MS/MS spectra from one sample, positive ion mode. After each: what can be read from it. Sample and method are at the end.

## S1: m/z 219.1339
strong (>30%): 86.097 [C5H12N+] 132.102 [C6H14NO2+ loss of C3H5NO2]
medium (5-30%): 84.960 103.059 110.068 128.103 130.065 [C9H8N+ loss of H11NO4] 133.103 146.066 169.133 172.098 173.127 [C8H17N2O2+ loss of CH2O2] 174.125 201.125
What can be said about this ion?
Likely formula C9H18N2O4 ([M+H]+, ion C9H19N2O4+). Class: Carboxylic acids and derivatives. Observed at 0.5 min.
Possible structures for C9H18N2O4 [M+H]+ (probability): Serylleucine, CC(C)CC(NC(=O)C(N)CO)C(=O)O 0.30; Ser-Ile, CCC(C)C(NC(=O)C(N)CO)C(=O)O 0.06; none of these 0.64

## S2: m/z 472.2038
strong (>30%): 211.108 [C10H15N2O3+]
medium (5-30%): 84.045 [C4H6NO+] 102.055 [C4H8NO2+] 133.060 [C4H9N2O3+] 141.103 [C7H13N2O+] 169.097 [C8H13N2O2+] 212.109 227.067 [C9H11N2O5+]
weak (<5%): 113.033 170.100 181.059 [C8H9N2O3+] 244.090 [C9H14N3O5+] 244.132 340.150
Annotation?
Likely formula C19H29N5O9 ([M+H]+, ion C19H30N5O9+). Class: Carboxylic acids and derivatives. Observed at 1.3 min.

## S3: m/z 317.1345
strong (>30%): 84.045 [C4H6NO+] 102.055 [C4H8NO2+] 102.091 [C5H12NO+] 130.050 [C5H8NO3+] 142.085 [C7H12NO2+] 148.061 [C5H10NO4+]
medium (5-30%): 86.098 104.053 123.114 143.120 159.060 171.079 [C12H11O+] 175.116 288.200
What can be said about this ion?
Likely formula C13H20N2O7 ([M+H]+, ion C13H21N2O7+). Class: Carboxylic acids and derivatives. Observed at 2.5 min.

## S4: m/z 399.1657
strong (>30%): 266.128 [C16H16N3O+]
medium (5-30%): 167.060 [C11H7N2+] 185.072 195.060 213.066 [C12H9N2O2+] 229.161 248.121 258.061 267.133 325.142 327.145 [C17H19N4O3+ loss of C3H4O2]
weak (<5%): 168.059 240.048 259.067
Best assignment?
Likely formula C20H22N4O5 ([M+H]+, ion C20H23N4O5+). Observed at 6.0 min.
Possible structures for C20H22N4O5 [M+H]+ (probability): CC(C)C(NC(=O)c1cc2c(cn1)[nH]c1ccccc12)C(=O)NC(CO)C(=O)O (in silico) 0.20; none of these 0.80

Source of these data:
Sample origin: Staphylococcus aureus
Instrument: impact
Method: positive polarity, MS2
Time: 1.5 h
Medium: CA-MHB
Strain: TCH1516
Title: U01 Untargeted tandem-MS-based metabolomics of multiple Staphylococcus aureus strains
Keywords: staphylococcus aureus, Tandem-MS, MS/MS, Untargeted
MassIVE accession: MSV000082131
